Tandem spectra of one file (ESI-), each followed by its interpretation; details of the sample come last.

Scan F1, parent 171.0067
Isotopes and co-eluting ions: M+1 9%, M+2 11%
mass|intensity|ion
41.0060|5|
58.0610|8|
78.9592|100|O3P- (loss of C3H8O3)
171.0072|7|C3H8O6P- precursor
-> Ion C3H8O6P-, likely [M-H]- of C3H9O6P; structure open. Confidence 0.97. It comes off at 719 s. CE 77.
Ranked candidates for C3H9O6P [M-H]-: Glycerol 3-phosphate, O=P(O)(O)OCC(O)CO: 36%; Glycerol 2-phosphate, O=P(O)(O)OC(CO)CO: 11%; dimethoxymethyl dihydrogen phosphate, COC(OC)OP(=O)(O)O: 5%; not listed: 48%

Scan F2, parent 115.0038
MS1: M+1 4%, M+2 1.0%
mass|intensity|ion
71.0139|100|C3H3O2- (loss of CO2)
71.0506|6|
115.0041|17|C4H3O4- precursor
-> Composition C4H3O4-; not identified further. Possibly formed in the source. Confidence 1.00. It comes off at 778 s. CE 77.

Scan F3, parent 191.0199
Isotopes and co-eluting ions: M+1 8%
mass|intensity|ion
57.0348|11|C3H5O-
63.0445|4|
67.0191|4|C4H3O-
85.0297|29|C4H5O2-
87.0088|49|C3H3O3-
111.0090|100|C5H3O3- (loss of CH4O4)
141.9583|5|
191.0201|6|C6H7O7- precursor
-> C6H8O7, seen as [M-H]-. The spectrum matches Citric acid, O=C(O)CC(O)(CC(=O)O)C(=O)O (MSI level 2). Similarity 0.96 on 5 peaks. It comes off at 758 s. CE 77.

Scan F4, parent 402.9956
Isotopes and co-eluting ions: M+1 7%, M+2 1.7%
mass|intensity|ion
78.9592|100|O3P- metaphosphate
96.9700|3|H2O4P- dihydrogen phosphate
111.0202|12|C4H3N2O2-
158.9257|33|
272.9577|5|C5H7O9P2-
384.9857|4|
402.9943|5|C9H13N2O12P2- precursor
-> Uridine 5'-diphosphate, C9H14N2O12P2, [M-H]-, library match (level 2). SMILES O=c1ccn(C2OC(COP(=O)(O)OP(=O)(O)O)C(O)C2O)c(=O)[nH]1. Compound class: Nucleosides, nucleotides, and analogues / Pyrimidine nucleotides. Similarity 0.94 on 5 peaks. It comes off at 793 s. CE 77.

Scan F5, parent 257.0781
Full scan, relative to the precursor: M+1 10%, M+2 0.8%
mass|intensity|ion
82.0300|18|C4H4NO-
84.0457|9|C4H6NO-
109.0408|6|C5H5N2O-
109.0773|6|C6H9N2-
110.0249|5|C5H4NO2-
113.0722|6|C5H9N2O-
127.0516|17|C5H7N2O2-
128.0355|100|C5H6NO3-
169.0984|18|C8H13N2O2- (loss of C2O4)
195.0778|8|C9H11N2O3- (loss of CH2O3)
213.0885|14|C9H13N2O4- (loss of CO2)
239.0679|25|C10H11N2O5- (loss of H2O)
257.0786|12|C10H13N2O6- precursor
-> Composition C10H13N2O6-; not identified further. Likely class: Carboxylic acids and derivatives. Confidence 1.00. It comes off at 704 s. CE 77.

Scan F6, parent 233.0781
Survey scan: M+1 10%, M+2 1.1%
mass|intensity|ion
71.0141|21|C3H3O2-
73.0408|100|C2H5N2O-
74.0249|16|C2H4NO2-
78.9594|32|
88.0405|97|C3H6NO2-
96.9700|35|
101.0726|11|C4H9N2O-
115.0040|57|C4H3O4-
117.0675|35|C4H9N2O2-
118.0509|37|C4H8NO3-
145.0623|90|C5H9N2O3- (loss of C3H4O3)
149.0658|8|
165.2122|8|
169.0501|8|
222.2719|10|
233.0790|28|C8H13N2O6- precursor
-> Composition C8H13N2O6-; not identified further. Likely class: Carboxylic acids and derivatives. Confidence 1.00. It comes off at 747 s. CE 77.

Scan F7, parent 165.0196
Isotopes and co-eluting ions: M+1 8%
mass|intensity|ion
45.9849|15|
78.9604|17|
82.8830|15|
121.0298|100|C7H5O2- (loss of CO2)
-> Ion C8H5O4-, likely [M-H]- of C8H6O4; structure open. Confidence 0.99. It comes off at 812 s. CE 77.
Ranked candidates for C8H6O4 [M-H]-: Terephthalic acid, O=C(O)c1ccc(C(=O)O)cc1: 36%; not listed: 64%

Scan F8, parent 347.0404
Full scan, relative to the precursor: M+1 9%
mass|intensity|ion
76.8867|4|
78.9592|100|O3P- metaphosphate
96.9699|18|H2O4P- dihydrogen phosphate
135.0316|15|C5H3N4O-
150.9812|6|
200.7843|4|
265.7546|4|
266.9233|5|
-> [M-H]- of C10H13N4O8P: Inosine-5'-monophosphate, O=c1nc[nH]c2c1ncn2C1OC(COP(=O)(O)O)C(O)C1O. Likely class: Purine nucleotides. Confidence 0.90. It comes off at 724 s. CE 77.
Ranked candidates for C10H13N4O8P [M-H]-: Inosine-5'-monophosphate, O=c1nc[nH]c2c1ncn2C1OC(COP(=O)(O)O)C(O)C1O: 90%; not listed: 10%

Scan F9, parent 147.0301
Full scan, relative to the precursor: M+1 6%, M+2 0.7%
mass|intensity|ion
57.0347|27|C3H5O- (loss of C2H2O4)
85.0297|32|C4H5O2- (loss of CH2O3)
101.0247|21|C4H5O3- (loss of CH2O2)
103.0403|24|C4H7O3- (loss of CO2)
129.0197|100|C5H5O4- (loss of H2O)
147.0303|27|C5H7O5- precursor
-> 2-Hydroxyglutaric acid, C5H8O5, [M-H]-, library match (level 2). SMILES O=C(O)CCC(O)C(=O)O Alternative with the same formula: 3-Hydroxyglutaric acid (O=C(O)CC(O)CC(=O)O). (Hydroxy acids and derivatives). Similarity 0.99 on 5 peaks. It comes off at 746 s. CE 77.

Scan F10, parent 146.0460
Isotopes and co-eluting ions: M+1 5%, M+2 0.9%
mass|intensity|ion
102.0563|100|C4H8NO2- (loss of CO2)
128.0356|48|C5H6NO3- (loss of H2O)
146.0462|42|C5H8NO4- precursor
-> Composition C5H8NO4-; not identified further. Likely class: Carboxylic acids and derivatives. Possibly formed in the source. Confidence 1.00. It comes off at 689 s. CE 77.

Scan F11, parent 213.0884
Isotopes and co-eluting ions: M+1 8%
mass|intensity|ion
53.9031|15|
78.9596|17|
98.0250|100|C4H4NO2-
126.1551|16|
141.1037|33|C7H13N2O- (loss of C2O3)
151.0879|64|C8H11N2O- (loss of CH2O3)
163.1146|17|
169.0989|40|C8H13N2O2- (loss of CO2)
-> Ion C9H13N2O4-, likely [M-H]- of C9H14N2O4; structure open. Likely class: Carboxylic acids and derivatives. Confidence 0.90. It comes off at 751 s. CE 77.
Ranked candidates for C9H14N2O4 [M-H]-: 5-amino-2-(2,5-dioxopyrrolidin-1-yl)pentanoic acid, NCCCC(C(=O)O)N1C(=O)CCC1=O: 29%; 4-oxo-4-[(2-oxopiperidin-3-yl)amino]butanoic acid, O=C(O)CCC(=O)NC1CCCNC1=O: 16%; 5-amino-2-[[(E)-4-oxobut-2-enoyl]amino]pentanoic acid, NCCCC(NC(=O)C=CC=O)C(=O)O: 5%; not listed: 50%

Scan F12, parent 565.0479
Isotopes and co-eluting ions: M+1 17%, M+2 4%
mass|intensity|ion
78.9591|100|O3P-
96.9697|20|H2O4P-
111.0202|5|C4H3N2O2-
158.9256|10|
211.0015|5|C5H8O7P-
241.0121|9|C6H10O8P-
272.9575|6|C5H7O9P2-
280.0228|3|C8H11NO8P-
320.9785|5|C6H11O11P2-
323.0288|44|C9H12N2O9P-
384.9853|8|C9H11N2O11P2-
-> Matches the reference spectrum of Uridine diphosphate glucose. Formula C15H24N2O17P2, ion [M-H]-, structure O=c1ccn(C2OC(COP(=O)(O)OP(=O)(O)OC3OC(CO)C(O)C(O)C3O)C(O)C2O)c(=O)[nH]1. Regioisomers cannot be ruled out by MS2. Class: Nucleosides, nucleotides, and analogues / Pyrimidine nucleotides. It comes off at 761 s. CE 77.

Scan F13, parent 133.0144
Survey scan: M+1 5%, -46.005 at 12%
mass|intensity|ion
41.0034|7|C2HO- (loss of C2H4O4)
43.0189|6|C2H3O- (loss of C2H2O4)
71.0140|61|C3H3O2- (loss of CH2O3)
72.9933|11|C2HO3- (loss of C2H4O2)
89.0244|9|C3H5O3- (loss of CO2)
115.0040|100|C4H3O4- (loss of H2O)
133.0143|35|C4H5O5- precursor
-> [M-H]- of Malic acid (C4H6O5); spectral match. O=C(O)CC(O)C(=O)O. Compound class: Hydroxy acids and derivatives. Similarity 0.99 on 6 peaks. It comes off at 763 s. CE 77.

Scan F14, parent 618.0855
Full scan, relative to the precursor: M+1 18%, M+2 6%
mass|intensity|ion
78.9592|100|O3P-
96.9700|12|H2O4P-
120.9701|11|C2H2O4P-
134.0476|4|C5H4N5-
158.9263|7|
271.0230|47|C7H12O9P-
272.9558|3|
346.0559|23|
408.0136|4|
-> Composition C17H26N5O16P2-; not identified further. Likely class: Purine nucleotides. Confidence 1.00. It comes off at 763 s. CE 77.

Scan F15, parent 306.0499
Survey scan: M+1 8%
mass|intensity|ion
78.9592|100|O3P- metaphosphate
96.9697|28|H2O4P- dihydrogen phosphate
110.0363|11|C4H4N3O-
128.0353|7|C5H6NO3-
143.0469|12|C5H7N2O3-
195.0065|16|C5H8O6P-
229.9137|5|
239.7568|5|
306.0500|9|C9H13N3O7P- precursor
-> [M-H]- of C9H14N3O7P: 2'-deoxycytidine 5'-monophosphate, Nc1ccn(C2CC(O)C(COP(=O)(O)O)O2)c(=O)n1. Likely class: Pyrimidine nucleotides. Confidence 0.93. It comes off at 730 s. CE 77.
Ranked candidates for C9H14N3O7P [M-H]-: 2'-deoxycytidine 5'-monophosphate, Nc1ccn(C2CC(O)C(COP(=O)(O)O)O2)c(=O)n1: 93%; not listed: 7%

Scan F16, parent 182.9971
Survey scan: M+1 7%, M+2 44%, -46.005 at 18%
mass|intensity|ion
75.8787|26|
80.9656|79|HO3S-
83.0256|33|
85.0300|55|C4H5O2- (loss of H2O4S)
86.9152|27|
101.0250|58|C4H5O3- (loss of H2O3S)
164.9859|39|C4H5O5S- (loss of H2O)
165.0216|35|
182.9975|100|C4H7O6S- precursor
-> Composition C4H7O6S-; not identified further. Confidence 1.00. It comes off at 748 s. CE 77.

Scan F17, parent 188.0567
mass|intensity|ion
59.0141|70|C2H3O2-
69.0455|48|
93.0863|47|
102.0565|95|C4H8NO2- (loss of C3H2O3)
128.0357|100|C5H6NO3- (loss of C2H4O2)
152.9209|48|
-> Composition C7H10NO5-; not identified further. Likely class: Carboxylic acids and derivatives. Confidence 1.00. It comes off at 708 s. CE 77.

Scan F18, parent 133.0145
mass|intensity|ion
43.0189|15|C2H3O- (loss of C2H2O4)
71.0139|50|C3H3O2- (loss of CH2O3)
72.9934|16|C2HO3- (loss of C2H4O2)
81.0114|9|
89.0242|12|C3H5O3- (loss of CO2)
103.1350|9|
115.0039|100|C4H3O4- (loss of H2O)
133.0148|43|C4H5O5- precursor
-> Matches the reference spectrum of Malic acid. Formula C4H6O5, ion [M-H]-, structure OC(CC(=O)O)C(=O)O. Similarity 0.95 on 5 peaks. It comes off at 690 s. CE 77.

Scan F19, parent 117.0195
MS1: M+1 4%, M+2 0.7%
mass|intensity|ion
73.0296|100|C3H5O2- (loss of CO2)
99.0089|10|C4H3O3- (loss of H2O)
117.0196|41|C4H5O4- precursor
-> Ion C4H5O4-, likely [M-H]- of C4H6O4; structure open. Confidence 0.99. It comes off at 720 s. CE 77.
Ranked candidates for C4H6O4 [M-H]-: Succinic acid, O=C(O)CCC(=O)O: 36%; not listed: 64%

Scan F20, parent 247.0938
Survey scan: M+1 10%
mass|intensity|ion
53.0118|44|
102.0561|61|C4H8NO2-
118.0514|60|C4H8NO3-
128.0361|100|C5H6NO3-
247.0950|68|C9H15N2O6- precursor
-> Composition C9H15N2O6-; not identified further. Likely class: Carboxylic acids and derivatives. Confidence 0.97. It comes off at 736 s. CE 77.

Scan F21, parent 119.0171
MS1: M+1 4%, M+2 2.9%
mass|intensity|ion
59.9673|14|
60.0644|5|
60.9755|15|CHOS- (loss of C3H6O)
73.0297|14|C3H5O2- (loss of CH2S)
75.0342|12|
76.9701|85|CHO2S- (loss of C3H6)
119.0169|100|C4H7O2S- precursor
-> Best ion formula, uncertain: C4H7O2S-. Confidence 0.51. It comes off at 711 s. CE 77.

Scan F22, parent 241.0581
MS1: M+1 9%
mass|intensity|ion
57.9818|9|
88.0405|13|C3H6NO2-
114.0192|13|C4H4NO3-
115.0040|10|C4H3O4-
125.0471|100|C4H5N4O-
132.0306|54|C4H6NO4-
-> Ion C8H9N4O5-, likely [M-H]- of C8H10N4O5; structure open. Likely class: Carboxylic acids and derivatives. Confidence 1.00. It comes off at 810 s. CE 77.
Ranked candidates for C8H10N4O5 [M-H]-: 2-[[2-(1,2,4-triazol-1-yl)acetyl]amino]butanedioic acid, O=C(O)CC(NC(=O)Cn1cncn1)C(=O)O: 38%; 2-[[2-(triazol-1-yl)acetyl]amino]butanedioic acid, O=C(O)CC(NC(=O)Cn1ccnn1)C(=O)O: 4%; not listed: 58%

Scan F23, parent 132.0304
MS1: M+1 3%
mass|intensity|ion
71.0141|13|C3H3O2- (loss of CH3NO2)
88.0406|100|C3H6NO2- (loss of CO2)
114.0193|8|C4H4NO3- (loss of H2O)
115.0038|30|C4H3O4- (loss of NH3)
132.0301|52|C4H6NO4- precursor
-> [M-H]- of C4H7NO4: Aspartic acid, NC(CC(=O)O)C(=O)O. Likely class: Carboxylic acids and derivatives. Confidence 0.97. It comes off at 694 s. CE 77.
Ranked candidates for C4H7NO4 [M-H]-: Aspartic acid, NC(CC(=O)O)C(=O)O: 97%; not listed: 3%

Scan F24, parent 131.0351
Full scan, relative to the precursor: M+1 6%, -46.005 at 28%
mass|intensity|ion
70.8995|9|
72.9551|9|
77.9679|10|
87.0452|100|C4H7O2- (loss of CO2)
113.0243|12|C5H5O3- (loss of H2O)
131.0353|29|C5H7O4- precursor
-> Composition C5H7O4-; not identified further. Likely class: Fatty Acyls. Confidence 1.00. It comes off at 728 s. CE 77.

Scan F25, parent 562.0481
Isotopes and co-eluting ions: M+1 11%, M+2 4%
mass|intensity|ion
78.9591|100|O3P-
96.9696|25|H2O4P-
140.8357|5|
158.9258|7|
234.9729|5|
238.0100|5|
247.8146|5|
280.0246|6|
323.0289|24|C9H12N2O9P-
427.0383|5|
491.5517|5|
499.8838|5|
-> Ion C15H22N3O16P2-, likely [M-H]- of C15H23N3O16P2; structure open. Likely class: Pyrimidine nucleotides. Confidence 0.97. It comes off at 741 s. CE 77.
Ranked candidates for C15H23N3O16P2 [M-H]-: UDP-4-deoxy-4-formamido-arabinopyranose, O=CNC1COC(OP(=O)(O)OP(=O)(O)OCC2OC(n3ccc(=O)[nH]c3=O)C(O)C2O)C(O)C1O: 15%; not listed: 85%

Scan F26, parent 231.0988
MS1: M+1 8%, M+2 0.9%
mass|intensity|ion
61.9884|6|
71.0140|13|C3H3O2-
88.0406|15|C3H6NO2-
107.9762|6|
115.0037|31|C4H3O4-
115.0878|100|C5H11N2O-
116.0720|21|C5H10NO2-
143.1190|11|C7H15N2O- (loss of C2O4)
187.1092|52|C8H15N2O3- (loss of CO2)
191.0863|6|
193.8288|5|
231.0990|37|C9H15N2O5- precursor
-> Composition C9H15N2O5-; not identified further. Likely class: Carboxylic acids and derivatives. Confidence 1.00. It comes off at 702 s. CE 77.

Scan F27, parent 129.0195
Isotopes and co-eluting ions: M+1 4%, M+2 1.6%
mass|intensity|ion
57.0346|8|C3H5O- (loss of C2O3)
66.0919|6|
85.0297|100|C4H5O2- (loss of CO2)
101.0249|35|C4H5O3- (loss of CO)
129.0200|48|C5H5O4- precursor
-> Ion C5H5O4-, likely [M-H]- of C5H6O4; structure open. Confidence 0.99. It comes off at 744 s. CE 77.
Ranked candidates for C5H6O4 [M-H]-: Citraconic acid, CC(=CC(=O)O)C(=O)O: 42%; 2-methyl-3,4-dioxobutanoic acid, CC(C(=O)O)C(=O)C=O: 7%; O=C1CCC(C(=O)O)O1: 4%; 2,5-dioxopentanoic acid, O=CCCC(=O)C(=O)O: 4%; not listed: 43%

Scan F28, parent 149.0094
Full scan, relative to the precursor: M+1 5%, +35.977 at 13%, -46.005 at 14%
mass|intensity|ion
43.0190|23|C2H3O-
44.0497|21|
59.0140|25|C2H3O2- (loss of C2H2O4)
70.0634|21|
72.9935|69|C2HO3- (loss of C2H4O3)
87.0086|100|C3H3O3- (loss of CH2O3)
142.0746|22|
149.0099|84|C4H5O6- precursor
-> Composition C4H5O6-; not identified further. Confidence 1.00. It comes off at 808 s. CE 77.

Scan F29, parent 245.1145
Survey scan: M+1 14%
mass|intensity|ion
98.0254|17|C4H4NO2-
145.0982|100|C6H13N2O2-
183.1145|42|C9H15N2O2- (loss of CH2O3)
228.8728|18|
-> Ion C10H17N2O5-, likely [M-H]- of C10H18N2O5; structure open. Likely class: Carboxylic acids and derivatives. Confidence 0.99. It comes off at 747 s. CE 77.
Ranked candidates for C10H18N2O5 [M-H]-: 6-amino-2-(3-carboxypropanoylamino)hexanoic acid, NCCCCC(NC(=O)CCC(=O)O)C(=O)O: 35%; not listed: 65%

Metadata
Instrument: Thermo Orbitrap Exploris 240
Preparation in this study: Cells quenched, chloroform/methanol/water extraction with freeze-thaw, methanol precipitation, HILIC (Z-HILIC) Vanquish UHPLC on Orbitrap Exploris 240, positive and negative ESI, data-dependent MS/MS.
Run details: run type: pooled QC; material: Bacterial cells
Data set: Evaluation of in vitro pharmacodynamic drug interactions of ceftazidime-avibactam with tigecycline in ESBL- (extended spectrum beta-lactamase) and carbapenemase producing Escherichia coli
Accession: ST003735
